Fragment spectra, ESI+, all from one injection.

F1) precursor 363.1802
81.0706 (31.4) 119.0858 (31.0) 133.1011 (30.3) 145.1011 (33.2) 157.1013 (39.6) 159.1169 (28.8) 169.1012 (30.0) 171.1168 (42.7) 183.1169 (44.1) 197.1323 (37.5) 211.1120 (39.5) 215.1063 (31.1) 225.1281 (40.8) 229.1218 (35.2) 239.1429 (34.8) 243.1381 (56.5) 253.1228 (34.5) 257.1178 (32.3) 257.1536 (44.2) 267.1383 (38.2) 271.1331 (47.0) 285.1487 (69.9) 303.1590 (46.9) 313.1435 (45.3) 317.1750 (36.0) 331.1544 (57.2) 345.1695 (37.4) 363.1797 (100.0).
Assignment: The ion is C20H27O6+. Observed at 8.7 min.
Peak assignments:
- 363.1797 precursor
- 345.1695 C20H25O5+ loss of H2O
- 331.1544 C19H23O5+ loss of CH4O
- 317.1750 C19H25O4+ loss of CH2O2
- 313.1435 C19H21O4+ loss of CH6O2
- 303.1590 C18H23O4+ loss of C2H4O2
- 285.1487 C18H21O3+ loss of C2H6O3
- 271.1331 C17H19O3+ loss of C3H8O3
- 267.1383 C18H19O2+ loss of C2H8O4
- 257.1536 C17H21O2+
- 257.1178 C16H17O3+
- 253.1228 C17H17O2+
- 243.1381 C16H19O2+
- 239.1429 C17H19O+
- 225.1281 C16H17O+
- 215.1063 C14H15O2+
- 211.1120 C15H15O+
- 197.1323 C15H17+
- 183.1169 C14H15+
- 171.1168 C13H15+
- 169.1012 C13H13+
- 159.1169 C12H15+
- 157.1013 C12H13+
- 145.1011 C11H13+
- 133.1011 C10H13+
- 119.0858 C9H11+
- 81.0706 C6H9+

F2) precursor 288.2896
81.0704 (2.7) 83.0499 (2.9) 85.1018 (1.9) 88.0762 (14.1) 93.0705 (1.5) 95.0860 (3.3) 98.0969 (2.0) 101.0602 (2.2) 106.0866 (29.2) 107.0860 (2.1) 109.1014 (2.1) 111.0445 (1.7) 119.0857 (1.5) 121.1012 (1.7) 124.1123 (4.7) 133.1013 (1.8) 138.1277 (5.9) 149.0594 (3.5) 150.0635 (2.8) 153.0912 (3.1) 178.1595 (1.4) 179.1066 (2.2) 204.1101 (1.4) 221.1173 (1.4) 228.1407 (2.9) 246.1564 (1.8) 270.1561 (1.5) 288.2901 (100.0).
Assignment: The ion is C17H38NO2+. Observed at 9.2 min.
Peak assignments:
- 288.2901 precursor
- 121.1012 C9H13+
- 109.1014 C8H13+
- 107.0860 C8H11+
- 101.0602 C5H9O2+
- 95.0860 C7H11+
- 93.0705 C7H9+
- 85.1018 C6H13+
- 83.0499 C5H7O+
- 81.0704 C6H9+

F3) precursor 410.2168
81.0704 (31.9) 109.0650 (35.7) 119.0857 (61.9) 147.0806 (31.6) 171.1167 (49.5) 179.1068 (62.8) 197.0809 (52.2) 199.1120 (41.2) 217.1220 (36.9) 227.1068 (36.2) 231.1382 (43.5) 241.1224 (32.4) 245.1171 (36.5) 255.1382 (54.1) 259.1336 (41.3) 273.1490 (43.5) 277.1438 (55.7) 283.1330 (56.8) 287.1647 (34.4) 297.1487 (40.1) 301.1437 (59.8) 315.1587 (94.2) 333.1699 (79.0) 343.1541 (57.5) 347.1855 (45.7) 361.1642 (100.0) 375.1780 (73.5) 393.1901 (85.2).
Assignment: Likely formula C21H28O7 ([M+NH4]+, ion C21H32NO7+). Observed at 9.0 min.
Peak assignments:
- 361.1642 C20H25O6+ loss of CH7NO
- 347.1855 C20H27O5+ loss of CH5NO2
- 343.1541 C20H23O5+ loss of CH9NO2
- 333.1699 C19H25O5+ loss of C2H7NO2
- 301.1437 C18H21O4+
- 297.1487 C19H21O3+
- 287.1647 C18H23O3+
- 283.1330 C18H19O3+
- 277.1438 C16H21O4+
- 273.1490 C17H21O3+
- 259.1336 C16H19O3+
- 245.1171 C15H17O3+
- 231.1382 C15H19O2+
- 217.1220 C14H17O2+
- 199.1120 C14H15O+
- 197.0809 C10H13O4+
- 179.1068 C11H15O2+
- 171.1167 C13H15+
- 147.0806 C10H11O+
- 119.0857 C9H11+
- 109.0650 C7H9O+
- 81.0704 C6H9+

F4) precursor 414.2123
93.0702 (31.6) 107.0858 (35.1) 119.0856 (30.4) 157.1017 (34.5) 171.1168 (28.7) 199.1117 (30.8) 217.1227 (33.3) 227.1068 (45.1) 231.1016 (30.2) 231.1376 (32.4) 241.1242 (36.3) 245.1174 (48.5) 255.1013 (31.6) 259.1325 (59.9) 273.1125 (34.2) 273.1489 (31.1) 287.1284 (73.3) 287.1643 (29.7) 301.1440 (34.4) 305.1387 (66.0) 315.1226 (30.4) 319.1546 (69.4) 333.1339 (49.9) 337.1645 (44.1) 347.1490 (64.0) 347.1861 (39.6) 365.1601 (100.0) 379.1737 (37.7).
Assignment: Likely formula C20H28O8 ([M+NH4]+, ion C20H32NO8+). Observed at 8.7 min.
Peak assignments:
- 365.1601 C19H25O7+ loss of CH7NO
- 347.1490 C19H23O6+ loss of CH9NO2
- 337.1645 C18H25O6+ loss of C2H7NO2
- 333.1339 C18H21O6+ loss of C2H11NO2
- 319.1546 C18H23O5+ loss of C2H9NO3
- 315.1226 C18H19O5+ loss of C2H13NO3
- 305.1387 C17H21O5+
- 301.1440 C18H21O4+
- 287.1643 C18H23O3+
- 287.1284 C17H19O4+
- 273.1489 C17H21O3+
- 231.1376 C15H19O2+
- 227.1068 C15H15O2+
- 217.1227 C14H17O2+
- 199.1117 C14H15O+
- 171.1168 C13H15+
- 157.1017 C12H13+
- 119.0856 C9H11+
- 107.0858 C8H11+
- 93.0702 C7H9+

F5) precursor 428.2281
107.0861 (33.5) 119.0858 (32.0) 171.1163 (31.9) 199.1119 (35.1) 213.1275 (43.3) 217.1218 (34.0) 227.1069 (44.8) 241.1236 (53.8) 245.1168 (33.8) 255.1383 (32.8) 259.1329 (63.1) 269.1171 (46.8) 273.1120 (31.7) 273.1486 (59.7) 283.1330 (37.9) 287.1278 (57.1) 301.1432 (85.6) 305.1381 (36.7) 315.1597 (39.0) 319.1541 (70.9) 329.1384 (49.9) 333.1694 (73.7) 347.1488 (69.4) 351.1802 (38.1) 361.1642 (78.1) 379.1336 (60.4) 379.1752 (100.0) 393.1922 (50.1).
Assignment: Likely formula C21H30O8 ([M+NH4]+, ion C21H34NO8+). Observed at 9.0 min.
Peak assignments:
- 393.1922 C21H29O7+ loss of H2O + NH3
- 379.1752 C20H27O7+ loss of CH7NO
- 351.1802 C19H27O6+ loss of C2H7NO2
- 347.1488 C19H23O6+ loss of C2H11NO2
- 333.1694 C19H25O5+ loss of C2H9NO3
- 329.1384 C19H21O5+ loss of C2H13NO3
- 319.1541 C18H23O5+
- 315.1597 C19H23O4+
- 301.1432 C18H21O4+
- 283.1330 C18H19O3+
- 227.1069 C15H15O2+
- 213.1275 C15H17O+
- 199.1119 C14H15O+
- 171.1163 C13H15+
- 119.0858 C9H11+
- 107.0861 C8H11+

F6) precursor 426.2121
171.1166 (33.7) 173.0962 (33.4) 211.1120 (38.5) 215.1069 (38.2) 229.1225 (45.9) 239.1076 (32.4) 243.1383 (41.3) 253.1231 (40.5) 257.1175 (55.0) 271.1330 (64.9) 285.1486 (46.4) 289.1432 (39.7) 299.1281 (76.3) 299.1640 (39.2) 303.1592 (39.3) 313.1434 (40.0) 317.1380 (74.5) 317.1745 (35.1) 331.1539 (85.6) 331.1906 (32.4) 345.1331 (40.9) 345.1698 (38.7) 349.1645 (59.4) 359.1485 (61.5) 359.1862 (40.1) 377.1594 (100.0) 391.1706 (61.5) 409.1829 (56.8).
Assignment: Likely formula C21H28O8 ([M+NH4]+, ion C21H32NO8+). Observed at 8.7 min.
Peak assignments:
- 377.1594 C20H25O7+ loss of CH7NO
- 349.1645 C19H25O6+ loss of C2H7NO2
- 345.1698 C20H25O5+ loss of CH7NO3
- 345.1331 C19H21O6+ loss of C2H11NO2
- 331.1906 C20H27O4+ loss of CH5NO4
- 331.1539 C19H23O5+ loss of C2H9NO3
- 317.1745 C19H25O4+
- 313.1434 C19H21O4+
- 303.1592 C18H23O4+
- 299.1640 C19H23O3+
- 299.1281 C18H19O4+
- 289.1432 C17H21O4+
- 285.1486 C18H21O3+
- 243.1383 C16H19O2+
- 229.1225 C15H17O2+
- 215.1069 C14H15O2+
- 211.1120 C15H15O+
- 173.0962 C12H13O+
- 171.1166 C13H15+

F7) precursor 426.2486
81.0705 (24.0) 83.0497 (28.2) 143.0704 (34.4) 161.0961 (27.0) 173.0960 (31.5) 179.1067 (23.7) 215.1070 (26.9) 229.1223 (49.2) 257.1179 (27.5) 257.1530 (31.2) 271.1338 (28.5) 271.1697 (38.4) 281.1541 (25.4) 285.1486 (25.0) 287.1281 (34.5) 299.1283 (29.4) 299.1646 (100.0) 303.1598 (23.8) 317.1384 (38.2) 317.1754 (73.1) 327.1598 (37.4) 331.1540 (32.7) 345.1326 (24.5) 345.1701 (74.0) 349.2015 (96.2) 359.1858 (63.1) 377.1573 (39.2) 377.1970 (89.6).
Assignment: Likely formula C22H32O7 ([M+NH4]+, ion C22H36NO7+). Observed at 9.2 min.
Peak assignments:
- 377.1970 C21H29O6+ loss of CH7NO
- 359.1858 C21H27O5+ loss of CH9NO2
- 349.2015 C20H29O5+ loss of C2H7NO2
- 345.1701 C20H25O5+ loss of C2H11NO2
- 331.1540 C19H23O5+ loss of C3H13NO2
- 327.1598 C20H23O4+ loss of C2H13NO3
- 317.1754 C19H25O4+
- 299.1646 C19H23O3+
- 281.1541 C19H21O2+
- 229.1223 C15H17O2+
- 215.1070 C14H15O2+
- 179.1067 C11H15O2+
- 173.0960 C12H13O+
- 161.0961 C11H13O+
- 143.0704 C7H11O3+
- 83.0497 C5H7O+
- 81.0705 C6H9+

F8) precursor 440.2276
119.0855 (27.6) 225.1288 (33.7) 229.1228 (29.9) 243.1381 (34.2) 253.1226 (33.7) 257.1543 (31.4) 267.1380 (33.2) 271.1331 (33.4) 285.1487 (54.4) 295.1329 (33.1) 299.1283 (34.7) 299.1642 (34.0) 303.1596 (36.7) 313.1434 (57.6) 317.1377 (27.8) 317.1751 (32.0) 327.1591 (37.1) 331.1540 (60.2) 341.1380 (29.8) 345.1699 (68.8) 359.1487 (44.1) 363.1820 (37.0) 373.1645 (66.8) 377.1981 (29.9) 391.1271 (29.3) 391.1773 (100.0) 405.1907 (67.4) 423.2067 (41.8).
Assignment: Likely formula C22H30O8 ([M+NH4]+, ion C22H34NO8+). Observed at 8.7 min.
Peak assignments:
- 405.1907 C22H29O7+ loss of H2O + NH3
- 391.1773 C21H27O7+ loss of CH7NO
- 377.1981 C21H29O6+ loss of CH5NO2
- 373.1645 C21H25O6+ loss of CH9NO2
- 363.1820 C20H27O6+ loss of C2H7NO2
- 359.1487 C20H23O6+ loss of C2H11NO2
- 345.1699 C20H25O5+ loss of C2H9NO3
- 331.1540 C19H23O5+
- 327.1591 C20H23O4+
- 317.1751 C19H25O4+
- 313.1434 C19H21O4+
- 303.1596 C18H23O4+
- 299.1642 C19H23O3+
- 295.1329 C19H19O3+
- 257.1543 C17H21O2+
- 243.1381 C16H19O2+
- 229.1228 C15H17O2+
- 225.1288 C16H17O+
- 119.0855 C9H11+

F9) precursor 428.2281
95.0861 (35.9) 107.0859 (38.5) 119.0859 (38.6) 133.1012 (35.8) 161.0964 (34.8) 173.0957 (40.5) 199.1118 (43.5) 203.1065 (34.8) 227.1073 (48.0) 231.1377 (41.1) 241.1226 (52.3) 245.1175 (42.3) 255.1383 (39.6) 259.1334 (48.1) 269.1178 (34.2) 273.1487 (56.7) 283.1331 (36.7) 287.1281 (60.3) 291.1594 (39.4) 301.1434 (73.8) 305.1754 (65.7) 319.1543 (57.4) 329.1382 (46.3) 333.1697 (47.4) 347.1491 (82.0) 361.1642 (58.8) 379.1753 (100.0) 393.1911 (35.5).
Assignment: Likely formula C21H30O8 ([M+NH4]+, ion C21H34NO8+). Observed at 9.3 min.
Peak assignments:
- 393.1911 C21H29O7+ loss of H2O + NH3
- 379.1753 C20H27O7+ loss of CH7NO
- 347.1491 C19H23O6+ loss of C2H11NO2
- 333.1697 C19H25O5+ loss of C2H9NO3
- 329.1382 C19H21O5+ loss of C2H13NO3
- 319.1543 C18H23O5+
- 305.1754 C18H25O4+
- 301.1434 C18H21O4+
- 291.1594 C17H23O4+
- 283.1331 C18H19O3+
- 231.1377 C15H19O2+
- 227.1073 C15H15O2+
- 203.1065 C13H15O2+
- 199.1118 C14H15O+
- 173.0957 C12H13O+
- 161.0964 C11H13O+
- 133.1012 C10H13+
- 119.0859 C9H11+
- 107.0859 C8H11+
- 95.0861 C7H11+

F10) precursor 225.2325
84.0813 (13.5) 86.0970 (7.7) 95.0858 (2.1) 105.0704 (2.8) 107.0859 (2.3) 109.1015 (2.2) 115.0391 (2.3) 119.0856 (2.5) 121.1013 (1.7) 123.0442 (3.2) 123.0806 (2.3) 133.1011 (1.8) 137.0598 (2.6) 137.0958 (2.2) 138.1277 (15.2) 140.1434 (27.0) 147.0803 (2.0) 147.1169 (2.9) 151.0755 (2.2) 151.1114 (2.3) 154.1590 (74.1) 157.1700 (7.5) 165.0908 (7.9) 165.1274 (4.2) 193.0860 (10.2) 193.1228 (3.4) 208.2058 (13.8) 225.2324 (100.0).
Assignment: Likely formula C14H28N2 ([M+H]+, ion C14H29N2+). Observed at 8.8 min.
Peak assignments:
- 225.2324 precursor
- 208.2058 C14H26N+ loss of NH3
- 157.1700 C9H21N2+ loss of C5H8
- 154.1590 C10H20N+ loss of C4H9N
- 140.1434 C9H18N+ loss of C5H11N
- 138.1277 C9H16N+ loss of C5H13N
- 86.0970 C5H12N+
- 84.0813 C5H10N+

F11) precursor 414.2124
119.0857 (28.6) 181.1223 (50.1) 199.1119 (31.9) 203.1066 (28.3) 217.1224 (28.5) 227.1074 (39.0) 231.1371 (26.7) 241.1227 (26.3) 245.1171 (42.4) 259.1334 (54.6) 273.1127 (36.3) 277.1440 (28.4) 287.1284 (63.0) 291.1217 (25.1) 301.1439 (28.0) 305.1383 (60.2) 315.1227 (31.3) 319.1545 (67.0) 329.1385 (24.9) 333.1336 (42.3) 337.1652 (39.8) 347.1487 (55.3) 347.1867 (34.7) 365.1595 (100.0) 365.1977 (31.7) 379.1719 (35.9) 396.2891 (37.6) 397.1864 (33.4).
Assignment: Likely formula C20H28O8 ([M+NH4]+, ion C20H32NO8+). Observed at 8.8 min.
Peak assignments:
- 397.1864 C20H29O8+ loss of NH3
- 365.1595 C19H25O7+ loss of CH7NO
- 347.1487 C19H23O6+ loss of CH9NO2
- 337.1652 C18H25O6+ loss of C2H7NO2
- 333.1336 C18H21O6+ loss of C2H11NO2
- 329.1385 C19H21O5+ loss of CH11NO3
- 319.1545 C18H23O5+ loss of C2H9NO3
- 315.1227 C18H19O5+ loss of C2H13NO3
- 305.1383 C17H21O5+
- 301.1439 C18H21O4+
- 287.1284 C17H19O4+
- 277.1440 C16H21O4+
- 227.1074 C15H15O2+
- 217.1224 C14H17O2+
- 203.1066 C13H15O2+
- 199.1119 C14H15O+
- 181.1223 C11H17O2+
- 119.0857 C9H11+

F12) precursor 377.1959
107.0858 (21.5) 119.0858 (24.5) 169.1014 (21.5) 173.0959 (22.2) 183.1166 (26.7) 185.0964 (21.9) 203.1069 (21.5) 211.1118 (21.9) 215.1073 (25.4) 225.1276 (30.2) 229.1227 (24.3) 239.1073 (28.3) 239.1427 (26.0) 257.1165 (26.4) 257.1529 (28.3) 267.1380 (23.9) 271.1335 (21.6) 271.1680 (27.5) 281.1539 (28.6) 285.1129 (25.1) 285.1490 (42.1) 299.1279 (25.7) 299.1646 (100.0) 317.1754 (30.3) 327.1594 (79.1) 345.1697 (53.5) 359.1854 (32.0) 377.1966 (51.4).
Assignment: The ion is C21H29O6+. Possibly formed in the source. Observed at 8.7 min.
Peak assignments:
- 377.1966 precursor
- 359.1854 C21H27O5+ loss of H2O
- 345.1697 C20H25O5+ loss of CH4O
- 327.1594 C20H23O4+ loss of CH6O2
- 317.1754 C19H25O4+ loss of C2H4O2
- 299.1646 C19H23O3+ loss of C2H6O3
- 299.1279 C18H19O4+ loss of C3H10O2
- 285.1490 C18H21O3+ loss of C3H8O3
- 281.1539 C19H21O2+ loss of C2H8O4
- 271.1335 C17H19O3+
- 267.1380 C18H19O2+
- 229.1227 C15H17O2+
- 225.1276 C16H17O+
- 215.1073 C14H15O2+
- 211.1118 C15H15O+
- 203.1069 C13H15O2+
- 185.0964 C13H13O+
- 183.1166 C14H15+
- 173.0959 C12H13O+
- 169.1014 C13H13+
- 119.0858 C9H11+
- 107.0858 C8H11+

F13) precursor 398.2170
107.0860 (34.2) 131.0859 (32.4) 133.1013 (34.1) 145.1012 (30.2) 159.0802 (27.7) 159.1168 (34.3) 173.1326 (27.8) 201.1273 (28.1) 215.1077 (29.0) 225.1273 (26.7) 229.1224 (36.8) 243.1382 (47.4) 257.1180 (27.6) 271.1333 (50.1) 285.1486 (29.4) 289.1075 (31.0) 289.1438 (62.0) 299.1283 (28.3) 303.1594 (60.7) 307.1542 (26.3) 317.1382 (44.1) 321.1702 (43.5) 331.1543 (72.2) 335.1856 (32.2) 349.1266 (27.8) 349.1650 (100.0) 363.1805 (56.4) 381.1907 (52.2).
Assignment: Likely formula C20H28O7 ([M+NH4]+, ion C20H32NO7+). Observed at 9.0 min.
Peak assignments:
- 381.1907 C20H29O7+ loss of NH3
- 363.1805 C20H27O6+ loss of H2O + NH3
- 349.1650 C19H25O6+ loss of CH7NO
- 335.1856 C19H27O5+ loss of CH5NO2
- 331.1543 C19H23O5+ loss of CH9NO2
- 321.1702 C18H25O5+ loss of C2H7NO2
- 317.1382 C18H21O5+ loss of C2H11NO2
- 307.1542 C17H23O5+ loss of C3H9NO2
- 303.1594 C18H23O4+ loss of C2H9NO3
- 299.1283 C18H19O4+ loss of C2H13NO3
- 289.1438 C17H21O4+
- 285.1486 C18H21O3+
- 271.1333 C17H19O3+
- 215.1077 C14H15O2+
- 201.1273 C14H17O+
- 173.1326 C13H17+
- 159.1168 C12H15+
- 159.0802 C11H11O+
- 145.1012 C11H13+
- 133.1013 C10H13+
- 131.0859 C10H11+
- 107.0860 C8H11+

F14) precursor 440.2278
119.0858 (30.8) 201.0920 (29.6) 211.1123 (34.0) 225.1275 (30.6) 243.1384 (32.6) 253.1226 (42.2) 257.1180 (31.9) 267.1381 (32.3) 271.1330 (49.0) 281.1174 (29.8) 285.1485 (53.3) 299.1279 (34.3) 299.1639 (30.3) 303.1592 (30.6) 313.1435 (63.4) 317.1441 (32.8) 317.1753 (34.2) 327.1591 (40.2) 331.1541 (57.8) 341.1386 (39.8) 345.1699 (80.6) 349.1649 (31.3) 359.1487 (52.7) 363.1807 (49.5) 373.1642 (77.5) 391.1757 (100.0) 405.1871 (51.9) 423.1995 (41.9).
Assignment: Likely formula C22H30O8 ([M+NH4]+, ion C22H34NO8+). Observed at 9.0 min.
Peak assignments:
- 391.1757 C21H27O7+ loss of CH7NO
- 363.1807 C20H27O6+ loss of C2H7NO2
- 359.1487 C20H23O6+ loss of C2H11NO2
- 349.1649 C19H25O6+ loss of C3H9NO2
- 345.1699 C20H25O5+ loss of C2H9NO3
- 341.1386 C20H21O5+ loss of C2H13NO3
- 331.1541 C19H23O5+
- 327.1591 C20H23O4+
- 317.1753 C19H25O4+
- 313.1435 C19H21O4+
- 303.1592 C18H23O4+
- 299.1639 C19H23O3+
- 243.1384 C16H19O2+
- 225.1275 C16H17O+
- 211.1123 C15H15O+
- 201.0920 C13H13O2+
- 119.0858 C9H11+

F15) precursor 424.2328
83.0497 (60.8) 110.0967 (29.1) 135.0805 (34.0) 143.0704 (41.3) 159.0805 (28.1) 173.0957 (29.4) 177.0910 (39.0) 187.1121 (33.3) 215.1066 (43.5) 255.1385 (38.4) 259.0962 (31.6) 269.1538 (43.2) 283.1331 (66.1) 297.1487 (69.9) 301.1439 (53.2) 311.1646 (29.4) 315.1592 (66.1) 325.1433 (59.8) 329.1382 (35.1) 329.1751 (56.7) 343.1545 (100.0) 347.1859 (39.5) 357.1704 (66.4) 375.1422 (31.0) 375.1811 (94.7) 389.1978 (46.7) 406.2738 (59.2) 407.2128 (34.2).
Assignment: The ion is C22H34NO7+. Observed at 8.8 min.
Peak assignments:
- 389.1978 C22H29O6+ loss of H2O + NH3
- 375.1811 C21H27O6+ loss of CH7NO
- 357.1704 C21H25O5+ loss of CH9NO2
- 347.1859 C20H27O5+ loss of C2H7NO2
- 343.1545 C20H23O5+ loss of C2H11NO2
- 329.1751 C20H25O4+ loss of C2H9NO3
- 329.1382 C19H21O5+ loss of C3H13NO2
- 325.1433 C20H21O4+ loss of C2H13NO3
- 315.1592 C19H23O4+
- 311.1646 C20H23O3+
- 297.1487 C19H21O3+
- 215.1066 C14H15O2+
- 187.1121 C13H15O+
- 177.0910 C11H13O2+
- 173.0957 C12H13O+
- 159.0805 C11H11O+
- 143.0704 C7H11O3+
- 135.0805 C9H11O+
- 83.0497 C5H7O+

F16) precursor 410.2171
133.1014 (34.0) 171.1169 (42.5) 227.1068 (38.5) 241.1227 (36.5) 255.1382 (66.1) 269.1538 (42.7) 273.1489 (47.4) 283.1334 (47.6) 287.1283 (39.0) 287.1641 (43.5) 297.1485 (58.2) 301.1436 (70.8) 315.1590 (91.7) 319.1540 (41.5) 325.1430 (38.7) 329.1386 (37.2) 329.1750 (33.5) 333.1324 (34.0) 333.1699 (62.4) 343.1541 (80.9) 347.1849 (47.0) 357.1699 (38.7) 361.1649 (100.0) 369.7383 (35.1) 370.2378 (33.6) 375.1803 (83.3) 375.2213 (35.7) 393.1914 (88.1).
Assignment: Likely formula C21H28O7 ([M+NH4]+, ion C21H32NO7+). Observed at 8.7 min.
Peak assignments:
- 393.1914 C21H29O7+ loss of NH3
- 375.1803 C21H27O6+ loss of H2O + NH3
- 361.1649 C20H25O6+ loss of CH7NO
- 357.1699 C21H25O5+ loss of 2 H2O + NH3
- 343.1541 C20H23O5+ loss of CH9NO2
- 333.1699 C19H25O5+ loss of C2H7NO2
- 329.1750 C20H25O4+ loss of CH7NO3
- 329.1386 C19H21O5+ loss of C2H11NO2
- 319.1540 C18H23O5+ loss of C3H9NO2
- 315.1590 C19H23O4+ loss of C2H9NO3
- 301.1436 C18H21O4+
- 297.1485 C19H21O3+
- 287.1641 C18H23O3+
- 283.1334 C18H19O3+
- 273.1489 C17H21O3+
- 269.1538 C18H21O2+
- 171.1169 C13H15+
- 133.1014 C10H13+

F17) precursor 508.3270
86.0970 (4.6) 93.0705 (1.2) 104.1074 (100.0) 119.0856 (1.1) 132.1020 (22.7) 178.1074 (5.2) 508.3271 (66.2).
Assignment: The ion is C28H46NO7+. Observed at 9.4 min.
Peak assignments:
- 508.3271 precursor
- 178.1074 C7H16NO4+
- 132.1020 C6H14NO2+
- 104.1074 C5H14NO+
- 86.0970 C5H12N+

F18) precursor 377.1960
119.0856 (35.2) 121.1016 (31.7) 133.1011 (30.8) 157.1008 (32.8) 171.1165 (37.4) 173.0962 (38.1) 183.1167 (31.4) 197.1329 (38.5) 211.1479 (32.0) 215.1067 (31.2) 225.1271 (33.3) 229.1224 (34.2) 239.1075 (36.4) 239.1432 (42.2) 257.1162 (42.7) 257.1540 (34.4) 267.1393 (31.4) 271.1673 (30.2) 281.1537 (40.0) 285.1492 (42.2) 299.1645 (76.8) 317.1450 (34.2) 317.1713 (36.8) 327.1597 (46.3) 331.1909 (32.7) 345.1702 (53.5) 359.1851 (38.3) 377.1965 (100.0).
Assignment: Likely formula C21H28O6 ([M+H]+, ion C21H29O6+). Observed at 8.8 min.
Peak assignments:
- 377.1965 precursor
- 359.1851 C21H27O5+ loss of H2O
- 345.1702 C20H25O5+ loss of CH4O
- 331.1909 C20H27O4+ loss of CH2O2
- 327.1597 C20H23O4+ loss of CH6O2
- 299.1645 C19H23O3+ loss of C2H6O3
- 285.1492 C18H21O3+ loss of C3H8O3
- 281.1537 C19H21O2+ loss of C2H8O4
- 267.1393 C18H19O2+
- 257.1540 C17H21O2+
- 239.1432 C17H19O+
- 229.1224 C15H17O2+
- 225.1271 C16H17O+
- 215.1067 C14H15O2+
- 211.1479 C16H19+
- 197.1329 C15H17+
- 183.1167 C14H15+
- 173.0962 C12H13O+
- 171.1165 C13H15+
- 157.1008 C12H13+
- 133.1011 C10H13+
- 121.1016 C9H13+
- 119.0856 C9H11+

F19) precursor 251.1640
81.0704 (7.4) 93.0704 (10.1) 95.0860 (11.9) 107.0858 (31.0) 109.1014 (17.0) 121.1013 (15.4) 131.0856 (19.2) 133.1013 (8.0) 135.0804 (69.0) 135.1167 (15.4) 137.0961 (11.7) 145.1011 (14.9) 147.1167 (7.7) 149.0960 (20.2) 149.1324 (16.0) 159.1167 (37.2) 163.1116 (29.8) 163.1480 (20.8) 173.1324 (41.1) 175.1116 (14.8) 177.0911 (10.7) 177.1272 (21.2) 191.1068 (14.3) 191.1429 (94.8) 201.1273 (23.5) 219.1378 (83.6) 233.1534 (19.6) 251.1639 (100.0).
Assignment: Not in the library, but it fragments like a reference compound (CC(C(=O)O)=C1CCC2(C)CCC(=O)C(C)C2C1=O) offset by -13.9793 = +H2 -O. So [M+H]+ of C15H22O3. Most simply a carbonyl reduced to CH2, position undetermined. The link is tentative. Observed at 9.4 min.
Peak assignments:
- 251.1639 precursor
- 233.1534 C15H21O2+ loss of H2O
- 219.1378 C14H19O2+ loss of CH4O
- 201.1273 C14H17O+ loss of CH6O2
- 191.1429 C13H19O+ loss of C2H4O2
- 191.1068 C12H15O2+ loss of C3H8O
- 177.1272 C12H17O+ loss of C3H6O2
- 177.0911 C11H13O2+ loss of C4H10O
- 175.1116 C12H15O+ loss of C3H8O2
- 173.1324 C13H17+ loss of C2H6O3
- 163.1480 C12H19+ loss of C3H4O3
- 163.1116 C11H15O+ loss of C4H8O2
- 159.1167 C12H15+ loss of C3H8O3
- 149.1324 C11H17+
- 149.0960 C10H13O+
- 147.1167 C11H15+
- 145.1011 C11H13+
- 137.0961 C9H13O+
- 135.1167 C10H15+
- 135.0804 C9H11O+
- 133.1013 C10H13+
- 131.0856 C10H11+
- 121.1013 C9H13+
- 109.1014 C8H13+
- 107.0858 C8H11+
- 95.0860 C7H11+
- 93.0704 C7H9+
- 81.0704 C6H9+

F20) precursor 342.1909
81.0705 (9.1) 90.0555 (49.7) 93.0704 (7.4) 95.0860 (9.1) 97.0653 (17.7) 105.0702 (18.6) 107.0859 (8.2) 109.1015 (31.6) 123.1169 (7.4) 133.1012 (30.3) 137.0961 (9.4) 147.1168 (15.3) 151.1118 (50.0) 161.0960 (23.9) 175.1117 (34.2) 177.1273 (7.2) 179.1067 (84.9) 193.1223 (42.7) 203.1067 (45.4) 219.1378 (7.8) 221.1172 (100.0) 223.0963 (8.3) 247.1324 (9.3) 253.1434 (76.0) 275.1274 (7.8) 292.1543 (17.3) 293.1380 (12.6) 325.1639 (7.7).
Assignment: The ion is C17H28NO6+. Observed at 8.8 min.
Peak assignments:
- 292.1543 C16H22NO4+ loss of CH6O2
- 253.1434 C14H21O4+ loss of C3H7NO2
- 223.0963 C12H15O4+
- 221.1172 C13H17O3+
- 219.1378 C14H19O2+
- 193.1223 C12H17O2+
- 179.1067 C11H15O2+
- 177.1273 C12H17O+
- 175.1117 C12H15O+
- 161.0960 C11H13O+
- 151.1118 C10H15O+
- 147.1168 C11H15+
- 137.0961 C9H13O+
- 133.1012 C10H13+
- 123.1169 C9H15+
- 109.1015 C8H13+
- 107.0859 C8H11+
- 105.0702 C8H9+
- 97.0653 C6H9O+
- 95.0860 C7H11+
- 93.0704 C7H9+
- 90.0555 C3H8NO2+
- 81.0705 C6H9+

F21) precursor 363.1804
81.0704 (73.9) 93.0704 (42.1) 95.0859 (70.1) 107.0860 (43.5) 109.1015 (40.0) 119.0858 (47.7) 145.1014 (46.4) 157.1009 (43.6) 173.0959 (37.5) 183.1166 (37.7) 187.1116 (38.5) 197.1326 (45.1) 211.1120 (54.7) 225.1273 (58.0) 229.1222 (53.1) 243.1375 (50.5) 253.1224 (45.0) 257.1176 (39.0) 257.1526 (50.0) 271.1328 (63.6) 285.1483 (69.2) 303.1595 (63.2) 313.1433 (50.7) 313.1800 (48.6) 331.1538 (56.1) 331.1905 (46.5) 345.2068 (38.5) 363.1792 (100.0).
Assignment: The ion is C20H27O6+. Observed at 9.4 min.
Peak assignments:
- 363.1792 precursor
- 331.1538 C19H23O5+ loss of CH4O
- 313.1433 C19H21O4+ loss of CH6O2
- 303.1595 C18H23O4+ loss of C2H4O2
- 285.1483 C18H21O3+ loss of C2H6O3
- 271.1328 C17H19O3+ loss of C3H8O3
- 257.1176 C16H17O3+
- 253.1224 C17H17O2+
- 229.1222 C15H17O2+
- 225.1273 C16H17O+
- 211.1120 C15H15O+
- 197.1326 C15H17+
- 187.1116 C13H15O+
- 183.1166 C14H15+
- 173.0959 C12H13O+
- 157.1009 C12H13+
- 145.1014 C11H13+
- 119.0858 C9H11+
- 109.1015 C8H13+
- 107.0860 C8H11+
- 95.0859 C7H11+
- 93.0704 C7H9+
- 81.0704 C6H9+

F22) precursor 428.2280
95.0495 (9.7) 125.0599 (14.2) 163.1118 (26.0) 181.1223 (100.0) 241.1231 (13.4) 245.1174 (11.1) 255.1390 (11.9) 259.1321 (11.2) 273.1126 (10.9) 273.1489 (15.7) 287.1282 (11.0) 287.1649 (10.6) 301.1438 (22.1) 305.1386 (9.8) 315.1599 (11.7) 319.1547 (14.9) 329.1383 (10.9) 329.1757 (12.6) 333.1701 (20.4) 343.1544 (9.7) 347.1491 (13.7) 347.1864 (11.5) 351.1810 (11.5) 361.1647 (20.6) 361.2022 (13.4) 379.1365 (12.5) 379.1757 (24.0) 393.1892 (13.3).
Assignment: Likely formula C21H30O8 ([M+NH4]+, ion C21H34NO8+). Observed at 8.8 min.
Peak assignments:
- 379.1757 C20H27O7+ loss of CH7NO
- 361.1647 C20H25O6+ loss of CH9NO2
- 351.1810 C19H27O6+ loss of C2H7NO2
- 347.1864 C20H27O5+ loss of CH7NO3
- 347.1491 C19H23O6+ loss of C2H11NO2
- 343.1544 C20H23O5+ loss of CH11NO3
- 333.1701 C19H25O5+ loss of C2H9NO3
- 329.1757 C20H25O4+ loss of CH9NO4
- 329.1383 C19H21O5+ loss of C2H13NO3
- 319.1547 C18H23O5+
- 315.1599 C19H23O4+
- 301.1438 C18H21O4+
- 287.1649 C18H23O3+
- 181.1223 C11H17O2+
- 163.1118 C11H15O+
- 125.0599 C7H9O2+
- 95.0495 C6H7O+

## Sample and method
Source given for the study: environmental samples
MS platform: Q Exactive
Extract: solid-phase extraction, PPL cartridge
Setting: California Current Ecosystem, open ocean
Material: seawater dissolved organic matter
Study: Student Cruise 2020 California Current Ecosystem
Keywords: DOM, Ocean, CCE
